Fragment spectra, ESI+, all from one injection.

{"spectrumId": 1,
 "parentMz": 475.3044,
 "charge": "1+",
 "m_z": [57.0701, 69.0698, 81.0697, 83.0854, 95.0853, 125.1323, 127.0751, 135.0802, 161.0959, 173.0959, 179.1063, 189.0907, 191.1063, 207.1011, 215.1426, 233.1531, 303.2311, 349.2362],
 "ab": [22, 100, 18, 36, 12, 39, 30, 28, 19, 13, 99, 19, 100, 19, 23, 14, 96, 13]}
Ion formula C28H43O6+; adduct and structure open. (p = 0.94). tR 6.9 min.
Peak formulas, by exact mass: 349.2362: C21H33O4+; 303.2311: C20H31O2+; 233.1531: C15H21O2+; 215.1426: C15H19O+; 207.1011: C12H15O3+; 191.1063: C12H15O2+; 189.0907: C12H13O2+; 179.1063: C11H15O2+; 173.0959: C12H13O+; 161.0959: C11H13O+; 135.0802: C9H11O+; 127.0751: C7H11O2+; 125.1323: C9H17+; 95.0853: C7H11+; 83.0854: C6H11+; 81.0697: C6H9+; 69.0698: C5H9+; 57.0701: C4H9+

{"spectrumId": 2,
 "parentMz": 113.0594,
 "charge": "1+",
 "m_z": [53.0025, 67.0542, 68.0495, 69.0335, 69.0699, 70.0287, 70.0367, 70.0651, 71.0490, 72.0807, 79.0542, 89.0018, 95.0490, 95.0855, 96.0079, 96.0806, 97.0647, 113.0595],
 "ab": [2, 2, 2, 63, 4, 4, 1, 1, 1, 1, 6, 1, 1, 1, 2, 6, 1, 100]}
Ion formula C6H9O2+; adduct and structure open. Possibly formed in the source. (p = 1.00). tR 6.8 min.
Peak formulas, by exact mass: 113.0595: C6H9O2+ (precursor); 69.0699: C5H9+ loss of CO2; 69.0335: C4H5O+ loss of C2H4O

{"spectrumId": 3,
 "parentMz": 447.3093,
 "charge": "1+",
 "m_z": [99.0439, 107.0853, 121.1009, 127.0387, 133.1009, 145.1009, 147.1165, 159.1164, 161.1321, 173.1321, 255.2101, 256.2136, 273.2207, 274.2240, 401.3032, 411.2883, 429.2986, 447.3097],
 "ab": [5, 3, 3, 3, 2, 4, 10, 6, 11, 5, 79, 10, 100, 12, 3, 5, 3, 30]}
Ion formula C27H43O5+; adduct and structure open. (p = 1.00). tR 6.8 min.
Peak formulas, by exact mass: 447.3097: C27H43O5+ (precursor); 411.2883: C27H39O3+ loss of 2 H2O; 273.2207: C19H29O+; 255.2101: C19H27+; 173.1321: C13H17+; 161.1321: C12H17+; 159.1164: C12H15+; 147.1165: C11H15+; 145.1009: C11H13+; 99.0439: C5H7O2+

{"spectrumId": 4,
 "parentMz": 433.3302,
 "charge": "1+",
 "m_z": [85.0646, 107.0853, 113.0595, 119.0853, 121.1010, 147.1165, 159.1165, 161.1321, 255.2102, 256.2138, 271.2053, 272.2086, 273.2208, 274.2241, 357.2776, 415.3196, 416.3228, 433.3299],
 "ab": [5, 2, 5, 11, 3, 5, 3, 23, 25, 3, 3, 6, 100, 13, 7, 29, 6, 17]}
Ion C27H45O4+, likely [M+H]+ of C27H44O4; structure open. (p = 0.96). tR 6.9 min.
Peak formulas, by exact mass: 433.3299: C27H45O4+ (precursor); 415.3196: C27H43O3+ loss of H2O; 357.2776: C24H37O2+ loss of C3H8O2; 273.2208: C19H29O+; 255.2102: C19H27+; 161.1321: C12H17+; 147.1165: C11H15+; 119.0853: C9H11+; 113.0595: C6H9O2+; 85.0646: C5H9O+

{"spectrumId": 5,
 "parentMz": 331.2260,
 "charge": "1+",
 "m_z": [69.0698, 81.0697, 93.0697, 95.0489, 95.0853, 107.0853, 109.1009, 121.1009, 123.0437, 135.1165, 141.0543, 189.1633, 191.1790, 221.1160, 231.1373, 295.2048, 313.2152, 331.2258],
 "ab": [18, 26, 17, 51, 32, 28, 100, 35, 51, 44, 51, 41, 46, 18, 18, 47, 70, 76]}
Ion C21H31O3+, likely [M+H]+ of C21H30O3; structure open. Class: Prenol lipids. (p = 0.89). tR 7.0 min.
Peak formulas, by exact mass: 331.2258: C21H31O3+ (precursor); 313.2152: C21H29O2+ loss of H2O; 295.2048: C21H27O+ loss of 2 H2O; 231.1373: C15H19O2+; 221.1160: C13H17O3+; 191.1790: C14H23+; 189.1633: C14H21+; 141.0543: C7H9O3+; 135.1165: C10H15+; 123.0437: C7H7O2+; 109.1009: C8H13+; 107.0853: C8H11+; 95.0853: C7H11+; 95.0489: C6H7O+; 93.0697: C7H9+; 81.0697: C6H9+; 69.0698: C5H9+

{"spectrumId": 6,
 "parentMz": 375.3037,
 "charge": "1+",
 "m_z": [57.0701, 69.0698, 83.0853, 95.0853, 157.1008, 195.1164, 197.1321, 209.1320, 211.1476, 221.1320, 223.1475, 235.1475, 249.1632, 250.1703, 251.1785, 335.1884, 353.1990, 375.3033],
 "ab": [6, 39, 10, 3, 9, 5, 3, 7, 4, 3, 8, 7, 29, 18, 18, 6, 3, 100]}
Ion formula C28H39+; adduct and structure open. (p = 1.00). tR 7.0 min.
Peak formulas, by exact mass: 375.3033: C28H39+ (precursor); 251.1785: C19H23+; 250.1703: C19H22+•; 249.1632: C19H21+; 235.1475: C18H19+; 223.1475: C17H19+; 221.1320: C17H17+; 211.1476: C16H19+; 209.1320: C16H17+; 197.1321: C15H17+; 195.1164: C15H15+; 157.1008: C12H13+; 95.0853: C7H11+; 83.0853: C6H11+; 69.0698: C5H9+; 57.0701: C4H9+

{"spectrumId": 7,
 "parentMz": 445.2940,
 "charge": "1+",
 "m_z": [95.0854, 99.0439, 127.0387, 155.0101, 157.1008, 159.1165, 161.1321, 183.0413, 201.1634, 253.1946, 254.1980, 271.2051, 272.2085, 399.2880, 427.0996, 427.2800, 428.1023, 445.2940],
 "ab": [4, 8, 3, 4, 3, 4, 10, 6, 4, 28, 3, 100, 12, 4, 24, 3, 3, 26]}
Ion C27H41O5+, likely [M+H]+ of C27H40O5; structure open. Class: Steroids and steroid derivatives. (p = 0.98). tR 6.9 min.
Peak formulas, by exact mass: 445.2940: C27H41O5+ (precursor); 399.2880: C26H39O3+ loss of CH2O2; 271.2051: C19H27O+; 253.1946: C19H25+; 201.1634: C15H21+; 161.1321: C12H17+; 99.0439: C5H7O2+

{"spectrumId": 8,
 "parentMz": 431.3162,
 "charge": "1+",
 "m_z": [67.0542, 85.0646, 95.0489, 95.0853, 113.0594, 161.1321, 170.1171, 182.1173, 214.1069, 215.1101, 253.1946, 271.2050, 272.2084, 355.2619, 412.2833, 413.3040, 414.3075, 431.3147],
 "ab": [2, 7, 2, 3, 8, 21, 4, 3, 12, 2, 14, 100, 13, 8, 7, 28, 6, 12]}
Ion C27H43O4+, likely [M+H]+ of C27H42O4; structure open. Class: Steroids and steroid derivatives. (p = 0.96). tR 7.1 min.
Peak formulas, by exact mass: 431.3147: C27H43O4+ (precursor); 413.3040: C27H41O3+ loss of H2O; 355.2619: C24H35O2+ loss of C3H8O2; 271.2050: C19H27O+; 253.1946: C19H25+; 161.1321: C12H17+; 113.0594: C6H9O2+; 85.0646: C5H9O+

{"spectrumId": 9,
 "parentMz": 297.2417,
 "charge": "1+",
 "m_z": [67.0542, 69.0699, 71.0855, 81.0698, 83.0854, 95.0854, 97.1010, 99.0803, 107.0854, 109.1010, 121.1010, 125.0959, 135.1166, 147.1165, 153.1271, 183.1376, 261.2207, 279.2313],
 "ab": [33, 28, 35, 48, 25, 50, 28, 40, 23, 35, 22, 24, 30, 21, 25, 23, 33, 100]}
Ion formula C18H33O3+; adduct and structure open. (p = 1.00). tR 7.1 min.
Peak formulas, by exact mass: 279.2313: C18H31O2+ loss of H2O; 261.2207: C18H29O+ loss of 2 H2O; 183.1376: C11H19O2+; 153.1271: C10H17O+; 147.1165: C11H15+; 135.1166: C10H15+; 125.0959: C8H13O+; 109.1010: C8H13+; 107.0854: C8H11+; 99.0803: C6H11O+; 97.1010: C7H13+; 95.0854: C7H11+; 83.0854: C6H11+; 81.0698: C6H9+; 71.0855: C5H11+; 69.0699: C5H9+; 67.0542: C5H7+

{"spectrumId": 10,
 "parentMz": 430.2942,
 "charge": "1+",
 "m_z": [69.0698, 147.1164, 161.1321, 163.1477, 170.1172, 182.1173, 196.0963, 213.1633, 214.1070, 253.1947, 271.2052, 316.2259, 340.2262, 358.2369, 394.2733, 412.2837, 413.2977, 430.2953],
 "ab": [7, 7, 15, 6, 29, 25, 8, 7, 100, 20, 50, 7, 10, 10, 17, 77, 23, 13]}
C26H39NO4, [M+H]+: CCC(C)c1c(O)c(C(=O)C2C3C(C)CC(C)CC3C=CC2C2(C)OC2C)c(O)n1C or an isomer (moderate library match). tR 6.9 min.
Peak formulas, by exact mass: 430.2953: C26H40NO4+ (precursor); 412.2837: C26H38NO3+ loss of H2O; 394.2733: C26H36NO2+ loss of 2 H2O; 358.2369: C22H32NO3+ loss of C4H8O; 340.2262: C22H30NO2+ loss of C4H10O2; 316.2259: C20H30NO2+; 214.1070: C10H16NO4+; 213.1633: C16H21+; 196.0963: C10H14NO3+; 182.1173: C10H16NO2+; 170.1172: C9H16NO2+; 163.1477: C12H19+; 161.1321: C12H17+; 147.1164: C11H15+; 69.0698: C5H9+

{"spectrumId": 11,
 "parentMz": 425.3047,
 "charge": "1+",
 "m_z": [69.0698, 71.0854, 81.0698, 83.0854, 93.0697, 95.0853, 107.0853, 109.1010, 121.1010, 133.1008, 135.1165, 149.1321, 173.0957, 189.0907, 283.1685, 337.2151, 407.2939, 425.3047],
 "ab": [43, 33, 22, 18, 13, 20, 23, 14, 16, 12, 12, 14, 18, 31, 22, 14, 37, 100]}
Ion formula C28H41O3+; adduct and structure open. (p = 0.99). tR 6.8 min.
Peak formulas, by exact mass: 425.3047: C28H41O3+ (precursor); 407.2939: C28H39O2+ loss of H2O; 337.2151: C23H29O2+ loss of C5H12O; 283.1685: C19H23O2+; 189.0907: C12H13O2+; 173.0957: C12H13O+; 149.1321: C11H17+; 135.1165: C10H15+; 133.1008: C10H13+; 109.1010: C8H13+; 107.0853: C8H11+; 95.0853: C7H11+; 93.0697: C7H9+; 83.0854: C6H11+; 81.0698: C6H9+; 71.0854: C5H11+; 69.0698: C5H9+

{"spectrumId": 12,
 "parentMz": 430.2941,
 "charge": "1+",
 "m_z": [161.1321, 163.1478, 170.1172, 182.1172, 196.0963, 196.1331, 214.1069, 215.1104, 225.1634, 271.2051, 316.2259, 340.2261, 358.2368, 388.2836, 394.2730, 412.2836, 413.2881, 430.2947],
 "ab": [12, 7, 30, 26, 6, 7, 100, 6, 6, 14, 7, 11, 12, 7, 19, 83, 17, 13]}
[M+H]+ of C26H39NO4; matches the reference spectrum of CCC(C)c1c(O)c(C(=O)C2C3C(C)CC(C)CC3C=CC2C2(C)OC2C)c(O)n1C. tR 7.1 min.
Peak formulas, by exact mass: 430.2947: C26H40NO4+ (precursor); 412.2836: C26H38NO3+ loss of H2O; 394.2730: C26H36NO2+ loss of 2 H2O; 388.2836: C24H38NO3+ loss of C2H2O; 358.2368: C22H32NO3+ loss of C4H8O; 340.2261: C22H30NO2+ loss of C4H10O2; 316.2259: C20H30NO2+; 225.1634: C17H21+; 214.1069: C10H16NO4+; 196.1331: C11H18NO2+; 196.0963: C10H14NO3+; 182.1172: C10H16NO2+; 170.1172: C9H16NO2+; 163.1478: C12H19+; 161.1321: C12H17+

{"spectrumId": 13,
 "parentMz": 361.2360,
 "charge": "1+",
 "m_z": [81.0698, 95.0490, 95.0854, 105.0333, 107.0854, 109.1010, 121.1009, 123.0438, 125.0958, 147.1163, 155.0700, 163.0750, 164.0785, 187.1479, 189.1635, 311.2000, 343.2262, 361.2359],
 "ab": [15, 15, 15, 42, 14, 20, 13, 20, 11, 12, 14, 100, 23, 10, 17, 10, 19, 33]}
Ion formula C22H33O4+; adduct and structure open. (p = 0.99). tR 6.8 min.
Peak formulas, by exact mass: 361.2359: C22H33O4+ (precursor); 343.2262: C22H31O3+ loss of H2O; 311.2000: C21H27O2+ loss of CH6O2; 189.1635: C14H21+; 187.1479: C14H19+; 163.0750: C10H11O2+; 155.0700: C8H11O3+; 147.1163: C11H15+; 125.0958: C8H13O+; 123.0438: C7H7O2+; 109.1010: C8H13+; 107.0854: C8H11+; 105.0333: C7H5O+; 95.0854: C7H11+; 95.0490: C6H7O+; 81.0698: C6H9+

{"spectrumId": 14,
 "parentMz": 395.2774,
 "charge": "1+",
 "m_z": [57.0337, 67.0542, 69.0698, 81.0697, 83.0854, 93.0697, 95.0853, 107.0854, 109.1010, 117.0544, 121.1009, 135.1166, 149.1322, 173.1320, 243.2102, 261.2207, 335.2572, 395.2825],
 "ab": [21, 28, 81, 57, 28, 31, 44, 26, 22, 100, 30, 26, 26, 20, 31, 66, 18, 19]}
Ion formula C23H39O5+; adduct and structure open. Class: Glycerolipids. (p = 0.98). tR 6.8 min.
Peak formulas, by exact mass: 395.2825: C23H39O5+ (precursor); 335.2572: C21H35O3+ loss of C2H4O2; 261.2207: C18H29O+; 243.2102: C18H27+; 173.1320: C13H17+; 149.1322: C11H17+; 135.1166: C10H15+; 117.0544: C5H9O3+; 109.1010: C8H13+; 107.0854: C8H11+; 95.0853: C7H11+; 93.0697: C7H9+; 83.0854: C6H11+; 81.0697: C6H9+; 69.0698: C5H9+; 67.0542: C5H7+; 57.0337: C3H5O+

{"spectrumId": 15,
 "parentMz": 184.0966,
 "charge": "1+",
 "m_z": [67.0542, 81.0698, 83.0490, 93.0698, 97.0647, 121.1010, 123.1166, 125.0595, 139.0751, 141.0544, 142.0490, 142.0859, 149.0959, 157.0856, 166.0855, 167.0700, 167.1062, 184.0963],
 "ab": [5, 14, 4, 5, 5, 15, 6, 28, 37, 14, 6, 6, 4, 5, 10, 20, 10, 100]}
Ion C9H14NO3+, likely [M+H]+ of C9H13NO3; structure open. (p = 0.93). tR 6.9 min.
Peak formulas, by exact mass: 184.0963: C9H14NO3+ (precursor); 167.0700: C9H11O3+ loss of NH3; 166.0855: C9H12NO2+ loss of H2O; 157.0856: C8H13O3+ loss of HCN; 142.0859: C7H12NO2+ loss of C2H2O; 142.0490: C6H8NO3+ loss of C3H6; 141.0544: C7H9O3+ loss of C2H5N; 139.0751: C8H11O2+ loss of CH3NO; 125.0595: C7H9O2+ loss of C2H5NO; 97.0647: C6H9O+ loss of C3H5NO2; 93.0698: C7H9+ loss of C2H5NO3; 83.0490: C5H7O+; 81.0698: C6H9+; 67.0542: C5H7+
Structure candidates for C9H13NO3 [M+H]+, most likely first: 3-Aipta, CC(=O)C1=C(O)C(C(C)C)NC1=O (20%); not listed (80%)

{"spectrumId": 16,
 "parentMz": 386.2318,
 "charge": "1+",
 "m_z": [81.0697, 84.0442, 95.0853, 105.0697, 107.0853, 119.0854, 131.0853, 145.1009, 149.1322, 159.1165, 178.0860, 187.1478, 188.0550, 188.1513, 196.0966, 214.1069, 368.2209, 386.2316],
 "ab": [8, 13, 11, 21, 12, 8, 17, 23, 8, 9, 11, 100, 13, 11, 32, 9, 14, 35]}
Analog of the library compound (CC=CC=CC1C=CC2CC(C)CCC2C1(C)C(=O)c1c(O)[nH]c(C(C)O)c1O); mass difference -14.0157, -CH2. That gives C23H31NO4 ([M+H]+). Likely change: one CH2 fewer (demethylated form or lower homolog). The link is tentative. tR 6.9 min.
Peak formulas, by exact mass: 386.2316: C23H32NO4+ (precursor); 368.2209: C23H30NO3+ loss of H2O; 196.0966: C10H14NO3+; 187.1478: C14H19+; 178.0860: C10H12NO2+; 159.1165: C12H15+; 149.1322: C11H17+; 145.1009: C11H13+; 131.0853: C10H11+; 119.0854: C9H11+; 107.0853: C8H11+; 105.0697: C8H9+; 95.0853: C7H11+; 84.0442: C4H6NO+; 81.0697: C6H9+

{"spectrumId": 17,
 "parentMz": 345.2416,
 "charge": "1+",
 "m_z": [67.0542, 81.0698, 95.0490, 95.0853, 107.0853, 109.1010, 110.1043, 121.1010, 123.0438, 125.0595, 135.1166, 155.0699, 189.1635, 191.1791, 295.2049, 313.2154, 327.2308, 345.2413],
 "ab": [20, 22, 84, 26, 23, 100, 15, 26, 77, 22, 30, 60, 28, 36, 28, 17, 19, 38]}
Ion formula C22H33O3+; adduct and structure open. Class: Prenol lipids. (p = 1.00). tR 7.1 min.
Peak formulas, by exact mass: 345.2413: C22H33O3+ (precursor); 327.2308: C22H31O2+ loss of H2O; 313.2154: C21H29O2+ loss of CH4O; 295.2049: C21H27O+ loss of CH6O2; 191.1791: C14H23+; 189.1635: C14H21+; 155.0699: C8H11O3+; 135.1166: C10H15+; 125.0595: C7H9O2+; 123.0438: C7H7O2+; 109.1010: C8H13+; 107.0853: C8H11+; 95.0853: C7H11+; 95.0490: C6H7O+; 81.0698: C6H9+; 67.0542: C5H7+

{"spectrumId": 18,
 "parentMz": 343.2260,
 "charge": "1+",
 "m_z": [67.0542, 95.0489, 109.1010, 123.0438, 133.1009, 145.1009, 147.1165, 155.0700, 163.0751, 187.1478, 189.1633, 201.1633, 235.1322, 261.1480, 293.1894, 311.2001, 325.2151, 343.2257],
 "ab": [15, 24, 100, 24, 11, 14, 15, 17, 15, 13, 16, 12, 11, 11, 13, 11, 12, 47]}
Ion formula C22H31O3+; adduct and structure open. Class: Prenol lipids. (p = 1.00). tR 6.9 min.
Peak formulas, by exact mass: 343.2257: C22H31O3+ (precursor); 325.2151: C22H29O2+ loss of H2O; 311.2001: C21H27O2+ loss of CH4O; 293.1894: C21H25O+ loss of CH6O2; 261.1480: C16H21O3+ loss of C6H10; 235.1322: C14H19O3+; 201.1633: C15H21+; 189.1633: C14H21+; 187.1478: C14H19+; 163.0751: C10H11O2+; 155.0700: C8H11O3+; 147.1165: C11H15+; 145.1009: C11H13+; 133.1009: C10H13+; 123.0438: C7H7O2+; 109.1010: C8H13+; 95.0489: C6H7O+; 67.0542: C5H7+

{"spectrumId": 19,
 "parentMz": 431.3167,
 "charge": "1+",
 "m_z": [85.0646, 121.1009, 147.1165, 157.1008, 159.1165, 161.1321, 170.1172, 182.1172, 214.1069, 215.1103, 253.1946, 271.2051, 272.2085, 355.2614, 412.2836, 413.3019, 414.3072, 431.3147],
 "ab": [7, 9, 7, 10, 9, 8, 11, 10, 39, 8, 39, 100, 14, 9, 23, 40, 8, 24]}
Ion C27H43O4+, likely [M+H]+ of C27H42O4; structure open. (p = 0.96). tR 6.9 min.
Peak formulas, by exact mass: 431.3147: C27H43O4+ (precursor); 355.2614: C24H35O2+ loss of C3H8O2; 271.2051: C19H27O+; 253.1946: C19H25+; 161.1321: C12H17+; 159.1165: C12H15+; 157.1008: C12H13+; 147.1165: C11H15+; 85.0646: C5H9O+

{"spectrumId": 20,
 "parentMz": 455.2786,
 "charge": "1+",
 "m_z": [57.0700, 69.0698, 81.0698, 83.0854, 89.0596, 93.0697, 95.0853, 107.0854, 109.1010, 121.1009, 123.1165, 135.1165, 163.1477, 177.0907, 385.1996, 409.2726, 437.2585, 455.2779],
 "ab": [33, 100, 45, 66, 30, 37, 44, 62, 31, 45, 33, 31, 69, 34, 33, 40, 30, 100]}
Ion formula C28H39O5+; adduct and structure open. (p = 0.99). tR 6.9 min.
Peak formulas, by exact mass: 455.2779: C28H39O5+ (precursor); 409.2726: C27H37O3+ loss of CH2O2; 385.1996: C23H29O5+ loss of C5H10; 177.0907: C11H13O2+; 163.1477: C12H19+; 135.1165: C10H15+; 123.1165: C9H15+; 109.1010: C8H13+; 107.0854: C8H11+; 95.0853: C7H11+; 93.0697: C7H9+; 83.0854: C6H11+; 81.0698: C6H9+; 69.0698: C5H9+; 57.0700: C4H9+

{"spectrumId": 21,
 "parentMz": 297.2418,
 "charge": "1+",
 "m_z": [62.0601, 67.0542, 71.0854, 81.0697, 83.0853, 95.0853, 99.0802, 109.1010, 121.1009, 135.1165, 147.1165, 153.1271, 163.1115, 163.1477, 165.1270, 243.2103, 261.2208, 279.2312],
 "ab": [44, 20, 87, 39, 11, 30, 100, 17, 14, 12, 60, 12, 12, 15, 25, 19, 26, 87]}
Ion formula C18H33O3+; adduct and structure open. (p = 1.00). tR 6.9 min.
Peak formulas, by exact mass: 279.2312: C18H31O2+ loss of H2O; 261.2208: C18H29O+ loss of 2 H2O; 243.2103: C18H27+ loss of 3 H2O; 165.1270: C11H17O+; 163.1477: C12H19+; 163.1115: C11H15O+; 153.1271: C10H17O+; 147.1165: C11H15+; 135.1165: C10H15+; 109.1010: C8H13+; 99.0802: C6H11O+; 95.0853: C7H11+; 83.0853: C6H11+; 81.0697: C6H9+; 71.0854: C5H11+; 67.0542: C5H7+

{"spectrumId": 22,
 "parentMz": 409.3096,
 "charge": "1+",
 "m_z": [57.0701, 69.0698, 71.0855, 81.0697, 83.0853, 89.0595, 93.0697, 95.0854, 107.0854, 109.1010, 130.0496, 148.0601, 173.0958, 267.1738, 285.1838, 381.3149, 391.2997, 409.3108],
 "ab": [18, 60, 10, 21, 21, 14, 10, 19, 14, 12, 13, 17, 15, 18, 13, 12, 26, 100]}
Ion formula C28H41O2+; adduct and structure open. (p = 0.93). tR 6.9 min.
Peak formulas, by exact mass: 409.3108: C28H41O2+ (precursor); 391.2997: C28H39O+ loss of H2O; 381.3149: C27H41O+ loss of CO; 285.1838: C19H25O2+; 267.1738: C19H23O+; 173.0958: C12H13O+; 109.1010: C8H13+; 107.0854: C8H11+; 95.0854: C7H11+; 93.0697: C7H9+; 83.0853: C6H11+; 81.0697: C6H9+; 71.0855: C5H11+; 69.0698: C5H9+; 57.0701: C4H9+

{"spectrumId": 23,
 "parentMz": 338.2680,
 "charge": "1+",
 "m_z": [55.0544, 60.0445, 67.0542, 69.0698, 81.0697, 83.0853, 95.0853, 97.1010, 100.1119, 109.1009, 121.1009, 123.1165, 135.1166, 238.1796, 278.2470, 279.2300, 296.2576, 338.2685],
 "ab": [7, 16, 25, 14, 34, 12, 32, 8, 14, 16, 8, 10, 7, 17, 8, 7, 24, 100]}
Ion formula C20H36NO3+; adduct and structure open. (p = 1.00). tR 7.0 min.
Peak formulas, by exact mass: 338.2685: C20H36NO3+ (precursor); 296.2576: C18H34NO2+ loss of C2H2O; 278.2470: C18H32NO+ loss of C2H4O2; 238.1796: C14H24NO2+; 135.1166: C10H15+; 123.1165: C9H15+; 109.1009: C8H13+; 100.1119: C6H14N+; 97.1010: C7H13+; 95.0853: C7H11+; 83.0853: C6H11+; 81.0697: C6H9+; 69.0698: C5H9+; 67.0542: C5H7+; 60.0445: C2H6NO+; 55.0544: C4H7+

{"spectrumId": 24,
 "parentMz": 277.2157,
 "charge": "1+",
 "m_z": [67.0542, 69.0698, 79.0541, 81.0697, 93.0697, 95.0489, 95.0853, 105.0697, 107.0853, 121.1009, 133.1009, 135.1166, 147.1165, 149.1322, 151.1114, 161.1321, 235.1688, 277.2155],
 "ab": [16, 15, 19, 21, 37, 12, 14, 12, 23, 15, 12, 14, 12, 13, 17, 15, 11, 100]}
Ion formula C18H29O2+; adduct and structure open. (p = 1.00). tR 6.9 min.
Peak formulas, by exact mass: 277.2155: C18H29O2+ (precursor); 235.1688: C15H23O2+ loss of C3H6; 161.1321: C12H17+; 151.1114: C10H15O+; 149.1322: C11H17+; 147.1165: C11H15+; 135.1166: C10H15+; 133.1009: C10H13+; 107.0853: C8H11+; 105.0697: C8H9+; 95.0853: C7H11+; 95.0489: C6H7O+; 93.0697: C7H9+; 81.0697: C6H9+; 79.0541: C6H7+; 69.0698: C5H9+; 67.0542: C5H7+

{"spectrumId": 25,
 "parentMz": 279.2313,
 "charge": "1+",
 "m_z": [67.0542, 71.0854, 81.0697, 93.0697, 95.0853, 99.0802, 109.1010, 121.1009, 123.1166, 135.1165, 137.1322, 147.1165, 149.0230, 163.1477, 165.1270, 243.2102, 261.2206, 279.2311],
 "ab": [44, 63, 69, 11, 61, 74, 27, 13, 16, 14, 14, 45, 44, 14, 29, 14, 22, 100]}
Ion formula C18H31O2+; adduct and structure open. Class: Fatty Acyls. (p = 1.00). tR 7.0 min.
Peak formulas, by exact mass: 279.2311: C18H31O2+ (precursor); 261.2206: C18H29O+ loss of H2O; 243.2102: C18H27+ loss of 2 H2O; 165.1270: C11H17O+; 163.1477: C12H19+; 147.1165: C11H15+; 137.1322: C10H17+; 135.1165: C10H15+; 123.1166: C9H15+; 109.1010: C8H13+; 99.0802: C6H11O+; 95.0853: C7H11+; 93.0697: C7H9+; 81.0697: C6H9+; 71.0854: C5H11+; 67.0542: C5H7+

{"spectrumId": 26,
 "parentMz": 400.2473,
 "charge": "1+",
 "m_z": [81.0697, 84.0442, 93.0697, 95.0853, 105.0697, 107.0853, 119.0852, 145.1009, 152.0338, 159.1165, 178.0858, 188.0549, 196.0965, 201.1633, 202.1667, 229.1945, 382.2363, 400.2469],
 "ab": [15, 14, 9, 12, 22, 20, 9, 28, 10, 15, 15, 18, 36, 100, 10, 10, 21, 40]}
Putatively Altersetin (C24H33NO4, [M+H]+): CC=CC=CC1C=CC2CC(C)CCC2C1(C)C(O)=C1C(=O)C(C(C)O)N=C1O The spectrum does not separate it from CC=CC=CC1C=CC2CC(C)CCC2C1(C)C(=O)c1c(O)[nH]c(C(C)O)c1O. Belongs to Pyrrolines. tR 6.9 min.
Peak formulas, by exact mass: 400.2469: C24H34NO4+ (precursor); 382.2363: C24H32NO3+ loss of H2O; 201.1633: C15H21+; 196.0965: C10H14NO3+; 178.0858: C10H12NO2+; 159.1165: C12H15+; 152.0338: C7H6NO3+; 145.1009: C11H13+; 119.0852: C9H11+; 107.0853: C8H11+; 105.0697: C8H9+; 95.0853: C7H11+; 93.0697: C7H9+; 84.0442: C4H6NO+; 81.0697: C6H9+

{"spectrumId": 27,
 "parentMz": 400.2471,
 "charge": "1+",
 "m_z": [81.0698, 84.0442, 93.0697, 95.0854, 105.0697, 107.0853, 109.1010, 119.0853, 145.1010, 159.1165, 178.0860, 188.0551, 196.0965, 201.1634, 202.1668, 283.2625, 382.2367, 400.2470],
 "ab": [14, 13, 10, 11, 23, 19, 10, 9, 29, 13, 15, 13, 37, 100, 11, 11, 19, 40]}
Level 3: C24H33NO4 | [M+H]+ | Altersetin or isomer | C12CCC(C)CC1C=CC(C=CC=CC)C2(C)C(O)=C1C(=O)C(C(C)O)N=C1O The isomer CC=CC=CC1C=CC2CC(C)CCC2C1(C)C(=O)c1c(O)[nH]c(C(C)O)c1O fits about as well. (Organoheterocyclic compounds / Pyrrolines). tR 7.0 min.
Peak formulas, by exact mass: 400.2470: C24H34NO4+ (precursor); 382.2367: C24H32NO3+ loss of H2O; 201.1634: C15H21+; 196.0965: C10H14NO3+; 178.0860: C10H12NO2+; 159.1165: C12H15+; 145.1010: C11H13+; 119.0853: C9H11+; 109.1010: C8H13+; 107.0853: C8H11+; 105.0697: C8H9+; 95.0854: C7H11+; 93.0697: C7H9+; 84.0442: C4H6NO+; 81.0698: C6H9+

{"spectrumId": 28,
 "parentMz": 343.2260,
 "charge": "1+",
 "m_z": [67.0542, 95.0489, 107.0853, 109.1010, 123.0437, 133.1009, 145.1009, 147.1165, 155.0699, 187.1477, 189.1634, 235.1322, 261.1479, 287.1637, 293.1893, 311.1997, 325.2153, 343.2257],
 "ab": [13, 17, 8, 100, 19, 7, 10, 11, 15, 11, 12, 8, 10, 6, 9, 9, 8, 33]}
Ion formula C22H31O3+; adduct and structure open. Class: Prenol lipids. (p = 1.00). tR 7.1 min.
Peak formulas, by exact mass: 343.2257: C22H31O3+ (precursor); 325.2153: C22H29O2+ loss of H2O; 311.1997: C21H27O2+ loss of CH4O; 293.1893: C21H25O+ loss of CH6O2; 287.1637: C18H23O3+ loss of C4H8; 261.1479: C16H21O3+ loss of C6H10; 235.1322: C14H19O3+; 189.1634: C14H21+; 187.1477: C14H19+; 155.0699: C8H11O3+; 147.1165: C11H15+; 145.1009: C11H13+; 133.1009: C10H13+; 123.0437: C7H7O2+; 109.1010: C8H13+; 107.0853: C8H11+; 95.0489: C6H7O+; 67.0542: C5H7+

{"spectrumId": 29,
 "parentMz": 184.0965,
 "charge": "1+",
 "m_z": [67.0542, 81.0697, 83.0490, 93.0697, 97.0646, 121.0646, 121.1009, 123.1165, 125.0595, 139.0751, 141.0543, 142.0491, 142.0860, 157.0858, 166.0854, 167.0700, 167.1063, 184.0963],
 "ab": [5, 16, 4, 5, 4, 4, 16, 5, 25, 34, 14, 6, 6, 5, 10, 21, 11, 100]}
Ion formula C9H14NO3+; adduct and structure open. (p = 1.00). tR 7.1 min.
Peak formulas, by exact mass: 184.0963: C9H14NO3+ (precursor); 167.0700: C9H11O3+ loss of NH3; 166.0854: C9H12NO2+ loss of H2O; 157.0858: C8H13O3+ loss of HCN; 142.0860: C7H12NO2+ loss of C2H2O; 142.0491: C6H8NO3+ loss of C3H6; 141.0543: C7H9O3+ loss of C2H5N; 139.0751: C8H11O2+ loss of CH3NO; 125.0595: C7H9O2+ loss of C2H5NO; 121.0646: C8H9O+ loss of CH5NO2; 97.0646: C6H9O+ loss of C3H5NO2; 93.0697: C7H9+ loss of C2H5NO3; 83.0490: C5H7O+; 81.0697: C6H9+; 67.0542: C5H7+

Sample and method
Organism or sample type: Alternaria
Instrument: Q Exactive
Preparation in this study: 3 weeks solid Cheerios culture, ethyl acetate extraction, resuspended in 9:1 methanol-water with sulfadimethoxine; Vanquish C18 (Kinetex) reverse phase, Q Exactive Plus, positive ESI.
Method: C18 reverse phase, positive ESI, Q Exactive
Extract: ethyl acetate
Material: fungal culture extract
Time: 3 weeks
Project: Chemical and Genetic Fungal Diversity
